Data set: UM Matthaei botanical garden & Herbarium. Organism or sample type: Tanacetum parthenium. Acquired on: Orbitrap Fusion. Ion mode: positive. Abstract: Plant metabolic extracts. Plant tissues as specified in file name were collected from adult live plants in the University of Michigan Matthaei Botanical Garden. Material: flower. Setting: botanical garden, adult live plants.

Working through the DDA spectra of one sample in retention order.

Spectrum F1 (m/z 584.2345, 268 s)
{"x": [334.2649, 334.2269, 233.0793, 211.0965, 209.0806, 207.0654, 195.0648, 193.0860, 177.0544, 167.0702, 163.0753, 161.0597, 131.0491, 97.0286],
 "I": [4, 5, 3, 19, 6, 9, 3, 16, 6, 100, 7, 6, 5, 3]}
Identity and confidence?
C27H38NO13+; most likely C27H34O13 as [M+NH4]+. No structure assigned.
Peaks:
211.0965: C11H15O4+
209.0806: C11H13O4+
207.0654: C11H11O4+
193.0860: C11H13O3+
177.0544: C10H9O3+
167.0702: C9H11O3+
163.0753: C10H11O2+
161.0597: C10H9O2+
131.0491: C9H7O+

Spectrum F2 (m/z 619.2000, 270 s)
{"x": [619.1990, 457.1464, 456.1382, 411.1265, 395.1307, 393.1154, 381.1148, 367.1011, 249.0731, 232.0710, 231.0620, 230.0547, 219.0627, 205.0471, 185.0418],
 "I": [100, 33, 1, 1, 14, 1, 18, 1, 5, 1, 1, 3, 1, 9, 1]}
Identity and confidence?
C28H36NaO14+; most likely C28H36O14 as [M+Na]+. No structure assigned. Class: Lignan glycosides.
Structure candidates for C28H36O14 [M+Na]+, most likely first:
0.11 COc1cc(C=CC=O)cc(OC)c1OC(CO)C(O)c1cc(OC)c(OC2OC(CO)C(O)C(O)C2O)c(OC)c1 (in silico)
0.89 something else
Peaks:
619.1990: C28H36NaO14+ precursor
457.1464: C22H26NaO9+
395.1307: C17H24NaO9+
381.1148: C16H22NaO9+
249.0731: C11H14NaO5+
205.0471: C9H10NaO4+

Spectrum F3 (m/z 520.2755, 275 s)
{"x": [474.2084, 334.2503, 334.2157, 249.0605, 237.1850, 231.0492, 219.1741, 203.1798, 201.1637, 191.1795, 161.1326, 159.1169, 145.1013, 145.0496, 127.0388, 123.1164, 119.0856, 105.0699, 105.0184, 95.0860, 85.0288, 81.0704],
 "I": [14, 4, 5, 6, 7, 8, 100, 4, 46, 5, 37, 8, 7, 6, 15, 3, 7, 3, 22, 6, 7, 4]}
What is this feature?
C24H42NO11+; most likely C24H38O11 as [M+NH4]+. No structure assigned.
Peaks:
474.2084: C22H34O11+•
249.0605: C9H13O8+
237.1850: C15H25O2+
231.0492: C9H11O7+
219.1741: C15H23O+
203.1798: C15H23+
201.1637: C15H21+
191.1795: C14H23+
161.1326: C12H17+
159.1169: C12H15+
145.1013: C11H13+
145.0496: C6H9O4+
127.0388: C6H7O3+
119.0856: C9H11+
105.0184: C3H5O4+
95.0860: C7H11+
85.0288: C4H5O2+

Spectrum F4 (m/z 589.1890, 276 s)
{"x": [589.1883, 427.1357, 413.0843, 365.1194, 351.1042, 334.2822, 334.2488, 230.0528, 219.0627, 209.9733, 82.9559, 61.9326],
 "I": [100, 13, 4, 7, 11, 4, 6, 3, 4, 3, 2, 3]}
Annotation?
C27H34NaO13+; most likely C27H34O13 as [M+Na]+. No structure assigned.
Peaks:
589.1883: C27H34NaO13+ precursor
427.1357: C21H24NaO8+
413.0843: C19H18NaO9+
365.1194: C16H22NaO8+
351.1042: C15H20NaO8+
219.0627: C10H12NaO4+

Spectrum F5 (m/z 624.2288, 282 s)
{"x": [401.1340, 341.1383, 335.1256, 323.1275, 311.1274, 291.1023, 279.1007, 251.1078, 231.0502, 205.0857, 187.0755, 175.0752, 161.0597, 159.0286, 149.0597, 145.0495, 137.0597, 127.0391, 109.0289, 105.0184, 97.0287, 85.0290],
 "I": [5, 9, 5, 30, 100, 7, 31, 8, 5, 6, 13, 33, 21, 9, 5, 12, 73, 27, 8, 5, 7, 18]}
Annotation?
C29H38NO14+; most likely C29H34O14 as [M+NH4]+. No structure assigned.
Peaks:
341.1383: C20H21O5+
323.1275: C20H19O4+
311.1274: C19H19O4+
291.1023: C19H15O3+
279.1007: C18H15O3+
251.1078: C17H15O2+
231.0502: C9H11O7+
205.0857: C12H13O3+
187.0755: C12H11O2+
175.0752: C11H11O2+
161.0597: C10H9O2+
159.0286: C6H7O5+
149.0597: C9H9O2+
145.0495: C6H9O4+
137.0597: C8H9O2+
127.0391: C6H7O3+
109.0289: C6H5O2+
105.0184: C3H5O4+
97.0287: C5H5O2+
85.0290: C4H5O2+

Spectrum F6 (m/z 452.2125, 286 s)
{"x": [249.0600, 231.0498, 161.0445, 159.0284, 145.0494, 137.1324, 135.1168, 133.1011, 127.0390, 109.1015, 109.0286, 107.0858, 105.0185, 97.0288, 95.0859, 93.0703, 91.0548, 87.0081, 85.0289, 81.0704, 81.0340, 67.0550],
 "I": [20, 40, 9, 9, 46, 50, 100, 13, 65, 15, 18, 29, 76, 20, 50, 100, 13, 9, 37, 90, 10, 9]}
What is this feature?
C19H34NO11+; most likely C19H30O11 as [M+NH4]+. No structure assigned.
Peaks:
249.0600: C9H13O8+
231.0498: C9H11O7+
161.0445: C6H9O5+
159.0284: C6H7O5+
145.0494: C6H9O4+
137.1324: C10H17+
135.1168: C10H15+
133.1011: C10H13+
127.0390: C6H7O3+
109.1015: C8H13+
109.0286: C6H5O2+
107.0858: C8H11+
105.0185: C3H5O4+
97.0288: C5H5O2+
95.0859: C7H11+
93.0703: C7H9+
91.0548: C7H7+
87.0081: C3H3O3+
85.0289: C4H5O2+
81.0704: C6H9+
81.0340: C5H5O+
67.0550: C5H7+

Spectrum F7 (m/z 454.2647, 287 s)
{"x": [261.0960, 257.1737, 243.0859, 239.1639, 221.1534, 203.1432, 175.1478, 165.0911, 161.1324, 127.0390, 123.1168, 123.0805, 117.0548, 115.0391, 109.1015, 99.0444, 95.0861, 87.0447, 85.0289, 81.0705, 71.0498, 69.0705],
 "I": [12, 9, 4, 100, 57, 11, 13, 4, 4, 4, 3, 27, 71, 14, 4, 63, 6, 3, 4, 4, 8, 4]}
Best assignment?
C20H40NO10+; most likely C20H36O10 as [M+NH4]+. No structure assigned.
Peaks:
257.1737: C14H25O4+
239.1639: C14H23O3+
221.1534: C14H21O2+
203.1432: C14H19O+
175.1478: C13H19+
165.0911: C10H13O2+
161.1324: C12H17+
123.0805: C8H11O+
117.0548: C5H9O3+
115.0391: C5H7O3+
99.0444: C5H7O2+
95.0861: C7H11+
71.0498: C4H7O+

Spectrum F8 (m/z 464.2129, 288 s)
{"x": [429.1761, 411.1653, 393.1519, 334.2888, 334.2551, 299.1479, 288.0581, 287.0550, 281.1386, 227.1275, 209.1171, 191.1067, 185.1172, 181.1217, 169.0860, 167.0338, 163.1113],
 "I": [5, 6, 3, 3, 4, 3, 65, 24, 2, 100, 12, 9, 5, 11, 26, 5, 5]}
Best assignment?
C20H34NO11+; most likely C20H30O11 as [M+NH4]+. No structure assigned.
Peaks:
429.1761: C20H29O10+ loss of H2O + NH3
411.1653: C20H27O9+ loss of 2 H2O + NH3
227.1275: C12H19O4+
209.1171: C12H17O3+
191.1067: C12H15O2+
185.1172: C10H17O3+
181.1217: C11H17O2+
169.0860: C9H13O3+
167.0338: C8H7O4+
163.1113: C11H15O+

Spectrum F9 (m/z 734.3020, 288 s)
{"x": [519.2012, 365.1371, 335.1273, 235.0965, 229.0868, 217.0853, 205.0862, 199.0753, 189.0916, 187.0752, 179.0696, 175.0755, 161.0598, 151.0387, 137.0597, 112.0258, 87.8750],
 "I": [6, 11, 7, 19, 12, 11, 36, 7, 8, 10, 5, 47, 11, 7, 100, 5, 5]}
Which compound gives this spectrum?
C36H48NO15+; most likely C36H44O15 as [M+NH4]+. No structure assigned.
Peaks:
365.1371: C22H21O5+
335.1273: C21H19O4+
235.0965: C13H15O4+
229.0868: C14H13O3+
217.0853: C13H13O3+
205.0862: C12H13O3+
199.0753: C13H11O2+
189.0916: C12H13O2+
187.0752: C12H11O2+
179.0696: C10H11O3+
175.0755: C11H11O2+
161.0598: C10H9O2+
151.0387: C8H7O3+
137.0597: C8H9O2+

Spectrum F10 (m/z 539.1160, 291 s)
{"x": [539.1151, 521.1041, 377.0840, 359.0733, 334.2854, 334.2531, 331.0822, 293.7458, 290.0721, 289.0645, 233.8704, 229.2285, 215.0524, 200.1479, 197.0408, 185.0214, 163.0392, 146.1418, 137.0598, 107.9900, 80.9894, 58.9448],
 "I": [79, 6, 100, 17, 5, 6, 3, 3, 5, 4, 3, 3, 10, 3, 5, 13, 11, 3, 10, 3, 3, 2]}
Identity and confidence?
[M+Na]+ of C25H24O12. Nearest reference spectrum Isochlorogenic acid A, O=C(C=Cc1ccc(O)c(O)c1)OC1CC(O)(C(=O)O)CC(OC(=O)C=Cc2ccc(O)c(O)c2)C1O; the fit is partial, so an isomer is as likely.
Peaks:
539.1151: C25H24NaO12+ precursor
521.1041: C25H22NaO11+ loss of H2O
377.0840: C16H18NaO9+
359.0733: C16H16NaO8+
331.0822: C17H15O7+
215.0524: C7H12NaO6+
185.0214: C9H6NaO3+
163.0392: C9H7O3+

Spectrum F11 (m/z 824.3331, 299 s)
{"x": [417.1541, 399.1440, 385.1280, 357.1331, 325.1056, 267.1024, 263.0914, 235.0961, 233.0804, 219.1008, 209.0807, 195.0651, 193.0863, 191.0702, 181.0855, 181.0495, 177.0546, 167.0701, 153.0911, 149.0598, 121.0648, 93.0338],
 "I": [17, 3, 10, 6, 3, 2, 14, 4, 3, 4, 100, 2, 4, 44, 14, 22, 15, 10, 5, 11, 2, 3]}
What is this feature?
C39H54NO18+; most likely C39H50O18 as [M+NH4]+. No structure assigned. Class: Lignan glycosides.
Structure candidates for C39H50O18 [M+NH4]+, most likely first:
0.09 COc1cc(C2OCC3C(c4cc(OC)c(OC(CO)C(O)c5cc(OC)c(OC6OC(CO)C(O)C(O)C6O)c(OC)c5)c(OC)c4)OCC23)cc(OC)c1O
0.07 COc1cc(C(O)C(CO)Oc2c(OC)cc(C3OCC4C(c5cc(OC)c(OC6OC(CO)C(O)C(O)C6O)c(OC)c5)OCC34)cc2OC)cc(OC)c1O
0.84 something else
Peaks:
417.1541: C22H25O8+
385.1280: C21H21O7+
357.1331: C20H21O6+
263.0914: C14H15O5+
219.1008: C13H15O3+
209.0807: C11H13O4+
191.0702: C11H11O3+
181.0855: C10H13O3+
181.0495: C9H9O4+
177.0546: C10H9O3+
167.0701: C9H11O3+
153.0911: C9H13O2+
149.0598: C9H9O2+

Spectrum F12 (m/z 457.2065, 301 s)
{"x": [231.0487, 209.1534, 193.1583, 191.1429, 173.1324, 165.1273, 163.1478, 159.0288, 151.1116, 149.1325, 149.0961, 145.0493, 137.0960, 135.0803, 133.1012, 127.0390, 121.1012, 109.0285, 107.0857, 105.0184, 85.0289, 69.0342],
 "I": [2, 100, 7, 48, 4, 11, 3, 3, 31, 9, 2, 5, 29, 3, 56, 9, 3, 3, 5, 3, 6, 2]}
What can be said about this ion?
The ion is C22H33O10+.
Peaks:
209.1534: C13H21O2+
193.1583: C13H21O+
191.1429: C13H19O+
173.1324: C13H17+
165.1273: C11H17O+
151.1116: C10H15O+
149.1325: C11H17+
145.0493: C6H9O4+
137.0960: C9H13O+
133.1012: C10H13+
127.0390: C6H7O3+
107.0857: C8H11+
85.0289: C4H5O2+

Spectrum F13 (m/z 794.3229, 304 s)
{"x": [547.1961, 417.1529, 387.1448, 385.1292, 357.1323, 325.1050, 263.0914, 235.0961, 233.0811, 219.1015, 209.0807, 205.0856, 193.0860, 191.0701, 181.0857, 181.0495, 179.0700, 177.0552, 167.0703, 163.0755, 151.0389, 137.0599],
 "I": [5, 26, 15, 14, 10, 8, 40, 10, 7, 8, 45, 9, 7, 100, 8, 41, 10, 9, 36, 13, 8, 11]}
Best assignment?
C38H52NO17+; most likely C38H48O17 as [M+NH4]+. No structure assigned.
Peaks:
417.1529: C22H25O8+
387.1448: C21H23O7+
385.1292: C21H21O7+
357.1323: C20H21O6+
263.0914: C14H15O5+
235.0961: C13H15O4+
233.0811: C13H13O4+
219.1015: C13H15O3+
209.0807: C11H13O4+
205.0856: C12H13O3+
193.0860: C11H13O3+
191.0701: C11H11O3+
181.0857: C10H13O3+
181.0495: C9H9O4+
179.0700: C10H11O3+
177.0552: C10H9O3+
167.0703: C9H11O3+
163.0755: C10H11O2+
151.0389: C8H7O3+
137.0599: C8H9O2+

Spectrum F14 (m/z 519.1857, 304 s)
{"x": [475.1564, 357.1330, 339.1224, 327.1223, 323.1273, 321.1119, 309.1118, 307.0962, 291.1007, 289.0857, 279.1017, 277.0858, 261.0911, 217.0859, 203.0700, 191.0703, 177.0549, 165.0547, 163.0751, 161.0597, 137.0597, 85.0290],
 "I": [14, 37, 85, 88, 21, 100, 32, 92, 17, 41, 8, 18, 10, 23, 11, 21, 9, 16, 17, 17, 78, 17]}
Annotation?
The ion is C26H31O11+.
Peaks:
357.1330: C20H21O6+
339.1224: C20H19O5+
327.1223: C19H19O5+
323.1273: C20H19O4+
321.1119: C20H17O4+
309.1118: C19H17O4+
307.0962: C19H15O4+
291.1007: C19H15O3+
279.1017: C18H15O3+
277.0858: C18H13O3+
261.0911: C18H13O2+
217.0859: C13H13O3+
203.0700: C12H11O3+
191.0703: C11H11O3+
177.0549: C10H9O3+
165.0547: C9H9O3+
163.0751: C10H11O2+
161.0597: C10H9O2+
137.0597: C8H9O2+
85.0290: C4H5O2+

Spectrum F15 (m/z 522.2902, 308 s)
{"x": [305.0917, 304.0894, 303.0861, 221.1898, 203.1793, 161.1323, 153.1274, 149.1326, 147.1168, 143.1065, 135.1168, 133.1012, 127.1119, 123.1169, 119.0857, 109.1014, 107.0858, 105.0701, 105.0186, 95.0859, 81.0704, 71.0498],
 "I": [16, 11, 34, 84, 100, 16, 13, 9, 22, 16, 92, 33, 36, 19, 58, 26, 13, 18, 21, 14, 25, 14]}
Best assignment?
C24H44NO11+; most likely C24H40O11 as [M+NH4]+. No structure assigned.
Peaks:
221.1898: C15H25O+
203.1793: C15H23+
161.1323: C12H17+
153.1274: C10H17O+
149.1326: C11H17+
147.1168: C11H15+
143.1065: C8H15O2+
135.1168: C10H15+
133.1012: C10H13+
127.1119: C8H15O+
123.1169: C9H15+
119.0857: C9H11+
109.1014: C8H13+
107.0858: C8H11+
105.0701: C8H9+
105.0186: C3H5O4+
95.0859: C7H11+
81.0704: C6H9+
71.0498: C4H7O+

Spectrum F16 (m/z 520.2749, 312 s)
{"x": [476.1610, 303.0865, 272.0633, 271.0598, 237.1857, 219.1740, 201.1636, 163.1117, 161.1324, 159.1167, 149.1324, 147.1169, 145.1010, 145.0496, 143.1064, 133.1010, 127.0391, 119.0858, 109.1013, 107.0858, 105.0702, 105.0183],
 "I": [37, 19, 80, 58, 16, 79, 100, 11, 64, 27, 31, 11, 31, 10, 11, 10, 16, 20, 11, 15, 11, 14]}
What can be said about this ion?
C24H42NO11+; most likely C24H38O11 as [M+NH4]+. No structure assigned.
Peaks:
271.0598: C15H11O5+
237.1857: C15H25O2+
219.1740: C15H23O+
201.1636: C15H21+
163.1117: C11H15O+
161.1324: C12H17+
159.1167: C12H15+
149.1324: C11H17+
147.1169: C11H15+
145.1010: C11H13+
145.0496: C6H9O4+
143.1064: C8H15O2+
133.1010: C10H13+
127.0391: C6H7O3+
119.0858: C9H11+
109.1013: C8H13+
107.0858: C8H11+
105.0702: C8H9+
105.0183: C3H5O4+

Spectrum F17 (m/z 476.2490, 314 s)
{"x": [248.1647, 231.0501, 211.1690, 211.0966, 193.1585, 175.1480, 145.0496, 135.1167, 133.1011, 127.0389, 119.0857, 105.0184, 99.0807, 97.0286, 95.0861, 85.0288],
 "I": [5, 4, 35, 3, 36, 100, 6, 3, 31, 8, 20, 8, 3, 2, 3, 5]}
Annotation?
C22H38NO10+; most likely C22H34O10 as [M+NH4]+. No structure assigned.
Structure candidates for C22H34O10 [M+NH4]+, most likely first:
0.38 CC1=CC(=O)CC(C)(C)C1CCC(C)OC1OC(COC(=O)CC(=O)O)C(O)C(O)C1O
0.04 CC(=O)CCC1=C(C)CC(OC2OC(COC(=O)CC(=O)O)C(O)C(O)C2O)CC1(C)C (in silico)
0.58 something else
Peaks:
248.1647: C15H22NO2+
211.1690: C13H23O2+
193.1585: C13H21O+
175.1480: C13H19+
145.0496: C6H9O4+
133.1011: C10H13+
127.0389: C6H7O3+
119.0857: C9H11+
105.0184: C3H5O4+
85.0288: C4H5O2+

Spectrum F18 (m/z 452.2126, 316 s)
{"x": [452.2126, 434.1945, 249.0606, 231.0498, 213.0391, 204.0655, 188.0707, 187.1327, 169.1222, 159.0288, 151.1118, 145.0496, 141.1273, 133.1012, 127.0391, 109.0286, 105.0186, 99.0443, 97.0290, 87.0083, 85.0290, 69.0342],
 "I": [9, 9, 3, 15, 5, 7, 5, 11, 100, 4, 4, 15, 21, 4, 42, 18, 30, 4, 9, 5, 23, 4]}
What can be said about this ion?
C19H34NO11+; most likely C19H30O11 as [M+NH4]+. No structure assigned.
Peaks:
452.2126: C19H34NO11+ precursor
231.0498: C9H11O7+
213.0391: C9H9O6+
204.0655: C11H10NO3+
188.0707: C11H10NO2+
187.1327: C10H19O3+
169.1222: C10H17O2+
159.0288: C6H7O5+
151.1118: C10H15O+
145.0496: C6H9O4+
141.1273: C9H17O+
133.1012: C10H13+
127.0391: C6H7O3+
109.0286: C6H5O2+
105.0186: C3H5O4+
97.0290: C5H5O2+
87.0083: C3H3O3+
85.0290: C4H5O2+
69.0342: C4H5O+

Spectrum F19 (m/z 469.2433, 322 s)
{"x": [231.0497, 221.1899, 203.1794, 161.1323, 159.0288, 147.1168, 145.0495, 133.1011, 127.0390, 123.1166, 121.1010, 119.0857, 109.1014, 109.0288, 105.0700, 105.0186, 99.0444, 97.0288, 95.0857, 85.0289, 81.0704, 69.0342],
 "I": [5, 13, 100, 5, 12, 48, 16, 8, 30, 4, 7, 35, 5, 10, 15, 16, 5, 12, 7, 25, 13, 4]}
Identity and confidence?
The ion is C24H37O9+.
Peaks:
231.0497: C9H11O7+
221.1899: C15H25O+
203.1794: C15H23+
161.1323: C12H17+
159.0288: C6H7O5+
147.1168: C11H15+
145.0495: C6H9O4+
133.1011: C10H13+
127.0390: C6H7O3+
121.1010: C9H13+
119.0857: C9H11+
109.1014: C8H13+
109.0288: C6H5O2+
105.0700: C8H9+
105.0186: C3H5O4+
99.0444: C5H7O2+
97.0288: C5H5O2+
95.0857: C7H11+
85.0289: C4H5O2+
81.0704: C6H9+

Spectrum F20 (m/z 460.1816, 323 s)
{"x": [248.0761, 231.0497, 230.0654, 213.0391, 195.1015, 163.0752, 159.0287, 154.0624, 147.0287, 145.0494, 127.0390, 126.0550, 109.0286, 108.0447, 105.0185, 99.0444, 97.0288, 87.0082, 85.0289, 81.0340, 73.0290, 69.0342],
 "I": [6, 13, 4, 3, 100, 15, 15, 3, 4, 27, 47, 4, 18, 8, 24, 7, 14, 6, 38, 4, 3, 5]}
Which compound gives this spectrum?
C20H30NO11+; most likely C20H26O11 as [M+NH4]+. No structure assigned.
Structure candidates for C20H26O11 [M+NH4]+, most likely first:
0.11 C=CCc1cc(OC)c(OC2OC(COC(=O)CC(=O)O)C(O)C(O)C2O)c(OC)c1 (in silico)
0.89 something else
Peaks:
248.0761: C9H14NO7+
231.0497: C9H11O7+
195.1015: C11H15O3+
163.0752: C10H11O2+
159.0287: C6H7O5+
145.0494: C6H9O4+
127.0390: C6H7O3+
109.0286: C6H5O2+
105.0185: C3H5O4+
99.0444: C5H7O2+
97.0288: C5H5O2+
87.0082: C3H3O3+
85.0289: C4H5O2+
81.0340: C5H5O+
69.0342: C4H5O+
